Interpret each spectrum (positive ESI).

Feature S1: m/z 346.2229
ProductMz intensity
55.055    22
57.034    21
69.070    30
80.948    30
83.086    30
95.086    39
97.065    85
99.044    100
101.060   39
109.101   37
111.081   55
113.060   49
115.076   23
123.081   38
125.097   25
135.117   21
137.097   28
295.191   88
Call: Likely formula C17H28O6 ([M+NH4]+, ion C17H32NO6+). Confidence 0.97. RT = 4.6 min.
Peaks: 137.097 = C9H13O+ | 135.117 = C10H15+ | 125.097 = C8H13O+ | 115.076 = C6H11O2+ | 113.060 = C6H9O2+ | 111.081 = C7H11O+ | 109.101 = C8H13+ | 101.060 = C5H9O2+ | 99.044 = C5H7O2+ | 97.065 = C6H9O+ | 95.086 = C7H11+ | 83.086 = C6H11+ | 69.070 = C5H9+ | 57.034 = C3H5O+ | 55.055 = C4H7+

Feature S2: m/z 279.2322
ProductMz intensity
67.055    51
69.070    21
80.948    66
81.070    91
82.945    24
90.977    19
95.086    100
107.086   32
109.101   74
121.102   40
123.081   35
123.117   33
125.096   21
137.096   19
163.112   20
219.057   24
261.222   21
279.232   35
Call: Ion formula C18H31O2+; adduct and structure open. Likely class: Fatty Acyls. Confidence 1.00. RT = 4.6 min.
Peaks: 279.232 = precursor | 261.222 = C18H29O+ (H2O lost) | 163.112 = C11H15O+ (C7H16O lost) | 137.096 = C9H13O+ (C9H18O lost) | 125.096 = C8H13O+ (C10H18O lost) | 123.117 = C9H15+ (C9H16O2 lost) | 109.101 = C8H13+ (C10H18O2 lost) | 107.086 = C8H11+ (C10H20O2 lost) | 95.086 = C7H11+ (C11H20O2 lost) | 81.070 = C6H9+ (C12H22O2 lost) | 69.070 = C5H9+ | 67.055 = C5H7+

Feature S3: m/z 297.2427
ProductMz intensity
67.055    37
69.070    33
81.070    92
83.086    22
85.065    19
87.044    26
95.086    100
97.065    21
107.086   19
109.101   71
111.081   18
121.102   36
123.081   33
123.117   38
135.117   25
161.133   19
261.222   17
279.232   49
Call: Ion formula C18H33O3+; adduct and structure open. Confidence 1.00. RT = 4.6 min.
Peaks: 279.232 = C18H31O2+ (H2O lost) | 261.222 = C18H29O+ (2 H2O lost) | 161.133 = C12H17+ (C6H16O3 lost) | 135.117 = C10H15+ (C8H18O3 lost) | 123.117 = C9H15+ (C9H18O3 lost) | 111.081 = C7H11O+ (C11H22O2 lost) | 109.101 = C8H13+ (C10H20O3 lost) | 107.086 = C8H11+ (C10H22O3 lost) | 97.065 = C6H9O+ | 95.086 = C7H11+ | 87.044 = C4H7O2+ | 85.065 = C5H9O+ | 83.086 = C6H11+ | 81.070 = C6H9+ | 69.070 = C5H9+ | 67.055 = C5H7+

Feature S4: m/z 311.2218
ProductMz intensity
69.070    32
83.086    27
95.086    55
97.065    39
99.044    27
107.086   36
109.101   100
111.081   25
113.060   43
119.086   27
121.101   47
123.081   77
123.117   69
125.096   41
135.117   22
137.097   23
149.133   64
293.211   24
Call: Ion formula C18H31O4+; adduct and structure open. Confidence 1.00. RT = 4.6 min.
Peaks: 293.211 = C18H29O3+ (H2O lost) | 149.133 = C11H17+ (C7H14O4 lost) | 137.097 = C9H13O+ (C9H18O3 lost) | 135.117 = C10H15+ (C8H16O4 lost) | 125.096 = C8H13O+ (C10H18O3 lost) | 123.117 = C9H15+ (C9H16O4 lost) | 119.086 = C9H11+ (C9H20O4 lost) | 113.060 = C6H9O2+ (C12H22O2 lost) | 111.081 = C7H11O+ | 109.101 = C8H13+ | 107.086 = C8H11+ | 99.044 = C5H7O2+ | 97.065 = C6H9O+ | 95.086 = C7H11+ | 83.086 = C6H11+ | 69.070 = C5H9+

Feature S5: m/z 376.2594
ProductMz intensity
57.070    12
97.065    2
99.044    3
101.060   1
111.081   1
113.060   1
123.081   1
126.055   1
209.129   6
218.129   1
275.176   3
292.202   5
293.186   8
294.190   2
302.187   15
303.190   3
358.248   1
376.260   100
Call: Ion formula C21H34N3O3+; adduct and structure open. Confidence 0.93. RT = 4.6 min.
Peaks: 376.260 = precursor | 302.187 = C17H24N3O2+ (C4H10O lost) | 293.186 = C16H25N2O3+ (C5H9N lost) | 292.202 = C16H26N3O2+ (C5H8O lost) | 275.176 = C16H23N2O2+ (C5H11NO lost) | 218.129 = C12H16N3O+ (C9H18O2 lost) | 209.129 = C11H17N2O2+ (C10H17NO lost) | 126.055 = C6H8NO2+ | 113.060 = C6H9O2+ | 111.081 = C7H11O+ | 101.060 = C5H9O2+ | 99.044 = C5H7O2+ | 97.065 = C6H9O+ | 57.070 = C4H9+

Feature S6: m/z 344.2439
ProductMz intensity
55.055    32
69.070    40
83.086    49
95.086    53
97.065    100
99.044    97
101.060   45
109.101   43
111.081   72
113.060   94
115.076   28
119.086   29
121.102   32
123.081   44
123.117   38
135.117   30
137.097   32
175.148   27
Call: Ion formula probably C18H34NO5+. Confidence 0.65. RT = 4.6 min.
Peaks: 175.148 = C13H19+ (C5H15NO5 lost) | 137.097 = C9H13O+ | 135.117 = C10H15+ | 123.117 = C9H15+ | 119.086 = C9H11+ | 115.076 = C6H11O2+ | 113.060 = C6H9O2+ | 111.081 = C7H11O+ | 109.101 = C8H13+ | 101.060 = C5H9O2+ | 99.044 = C5H7O2+ | 97.065 = C6H9O+ | 95.086 = C7H11+ | 83.086 = C6H11+ | 69.070 = C5H9+ | 55.055 = C4H7+

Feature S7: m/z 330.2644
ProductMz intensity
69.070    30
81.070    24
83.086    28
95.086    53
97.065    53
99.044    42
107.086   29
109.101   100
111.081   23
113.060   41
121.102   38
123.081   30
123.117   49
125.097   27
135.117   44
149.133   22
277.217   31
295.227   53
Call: Likely formula C18H32O4 ([M+NH4]+, ion C18H36NO4+). Confidence 0.97. RT = 4.7 min.
Peaks: 295.227 = C18H31O3+ (H2O + NH3 lost) | 277.217 = C18H29O2+ (2 H2O + NH3 lost) | 149.133 = C11H17+ (C7H19NO4 lost) | 135.117 = C10H15+ (C8H21NO4 lost) | 125.097 = C8H13O+ | 123.117 = C9H15+ | 113.060 = C6H9O2+ | 111.081 = C7H11O+ | 109.101 = C8H13+ | 107.086 = C8H11+ | 99.044 = C5H7O2+ | 97.065 = C6H9O+ | 95.086 = C7H11+ | 83.086 = C6H11+ | 81.070 = C6H9+ | 69.070 = C5H9+

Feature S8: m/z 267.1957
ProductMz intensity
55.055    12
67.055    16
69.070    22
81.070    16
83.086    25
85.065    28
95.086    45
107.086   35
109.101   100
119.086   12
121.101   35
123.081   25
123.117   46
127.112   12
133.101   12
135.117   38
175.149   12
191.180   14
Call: Ion formula C16H27O3+; adduct and structure open. Confidence 0.99. RT = 4.7 min.
Peaks: 191.180 = C14H23+ (C2H4O3 lost) | 175.149 = C13H19+ (C3H8O3 lost) | 135.117 = C10H15+ (C6H12O3 lost) | 133.101 = C10H13+ (C6H14O3 lost) | 127.112 = C8H15O+ (C8H12O2 lost) | 123.117 = C9H15+ (C7H12O3 lost) | 119.086 = C9H11+ (C7H16O3 lost) | 109.101 = C8H13+ (C8H14O3 lost) | 107.086 = C8H11+ (C8H16O3 lost) | 95.086 = C7H11+ (C9H16O3 lost) | 85.065 = C5H9O+ (C11H18O2 lost) | 83.086 = C6H11+ (C10H16O3 lost) | 81.070 = C6H9+ (C10H18O3 lost) | 69.070 = C5H9+ (C11H18O3 lost) | 67.055 = C5H7+ | 55.055 = C4H7+

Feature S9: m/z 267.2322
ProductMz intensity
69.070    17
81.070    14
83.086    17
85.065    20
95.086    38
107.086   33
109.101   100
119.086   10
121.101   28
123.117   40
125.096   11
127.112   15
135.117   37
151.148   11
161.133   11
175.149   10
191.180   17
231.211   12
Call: Likely formula C17H30O2 ([M+H]+, ion C17H31O2+). Confidence 0.80. RT = 4.7 min.
Peaks: 231.211 = C17H27+ (2 H2O lost) | 191.180 = C14H23+ (C3H8O2 lost) | 151.148 = C11H19+ (C6H12O2 lost) | 135.117 = C10H15+ (C7H16O2 lost) | 127.112 = C8H15O+ (C9H16O lost) | 125.096 = C8H13O+ (C9H18O lost) | 123.117 = C9H15+ (C8H16O2 lost) | 119.086 = C9H11+ (C8H20O2 lost) | 109.101 = C8H13+ (C9H18O2 lost) | 107.086 = C8H11+ (C9H20O2 lost) | 95.086 = C7H11+ (C10H20O2 lost) | 85.065 = C5H9O+ (C12H22O lost) | 83.086 = C6H11+ (C11H20O2 lost) | 81.070 = C6H9+ (C11H22O2 lost) | 69.070 = C5H9+ (C12H22O2 lost)

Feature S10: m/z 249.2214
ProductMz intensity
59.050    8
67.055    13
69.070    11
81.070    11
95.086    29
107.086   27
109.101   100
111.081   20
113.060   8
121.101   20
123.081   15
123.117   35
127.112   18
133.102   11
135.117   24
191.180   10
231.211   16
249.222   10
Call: Ion formula C17H29O+; adduct and structure open. Confidence 1.00. RT = 4.8 min.
Peaks: 249.222 = precursor | 231.211 = C17H27+ (H2O lost) | 191.180 = C14H23+ (C3H6O lost) | 135.117 = C10H15+ (C7H14O lost) | 133.102 = C10H13+ (C7H16O lost) | 127.112 = C8H15O+ (C9H14 lost) | 123.117 = C9H15+ (C8H14O lost) | 111.081 = C7H11O+ (C10H18 lost) | 109.101 = C8H13+ (C9H16O lost) | 107.086 = C8H11+ (C9H18O lost) | 95.086 = C7H11+ (C10H18O lost) | 81.070 = C6H9+ (C11H20O lost) | 69.070 = C5H9+ (C12H20O lost) | 67.055 = C5H7+ (C12H22O lost) | 59.050 = C3H7O+ (C14H22 lost)

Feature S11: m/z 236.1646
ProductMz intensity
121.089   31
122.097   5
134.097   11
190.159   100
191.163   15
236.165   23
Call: Likely formula C14H21NO2 ([M+H]+, ion C14H22NO2+). Likely class: Carboxylic acids and derivatives. Confidence 0.96. RT = 4.8 min.
Peaks: 236.165 = precursor | 190.159 = C13H20N+ (CH2O2 lost) | 134.097 = C9H12N+ (C5H10O2 lost) | 122.097 = C8H12N+ (C6H10O2 lost)
Candidates for C14H21NO2 [M+H]+, with the chance of each: 2-(2,6-dimethylanilino)-4-methylpentanoic acid, Cc1cccc(C)c1NC(CC(C)C)C(=O)O: 11% | 2-(3,5-dimethylanilino)-4-methylpentanoic acid, Cc1cc(C)cc(NC(CC(C)C)C(=O)O)c1: 6% | none of these: 83%

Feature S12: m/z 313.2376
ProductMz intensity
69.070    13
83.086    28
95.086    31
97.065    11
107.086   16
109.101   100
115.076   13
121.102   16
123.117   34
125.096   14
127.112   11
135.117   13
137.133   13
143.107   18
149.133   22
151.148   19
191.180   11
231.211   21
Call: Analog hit: FA 16:1 | [M+H]+ | delta +58.0055 | +C2H2O2. Ion C18H33O4+, neutral C18H32O4. The link is tentative. RT = 4.8 min.
Peaks: 151.148 = C11H19+ (C7H14O4 lost) | 149.133 = C11H17+ (C7H16O4 lost) | 143.107 = C8H15O2+ (C10H18O2 lost) | 137.133 = C10H17+ (C8H16O4 lost) | 135.117 = C10H15+ (C8H18O4 lost) | 127.112 = C8H15O+ (C10H18O3 lost) | 125.096 = C8H13O+ (C10H20O3 lost) | 123.117 = C9H15+ (C9H18O4 lost) | 115.076 = C6H11O2+ (C12H22O2 lost) | 109.101 = C8H13+ | 107.086 = C8H11+ | 97.065 = C6H9O+ | 95.086 = C7H11+ | 83.086 = C6H11+ | 69.070 = C5H9+

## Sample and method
Organism: Mus musculus
Mass spectrometer: Q Exactive
Preparation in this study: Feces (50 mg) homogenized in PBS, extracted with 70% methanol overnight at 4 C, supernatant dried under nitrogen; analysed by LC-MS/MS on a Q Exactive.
Material: feces
Project: Mono-Colonized GF Reporter Mice
Tags: Germ-free, Mouse
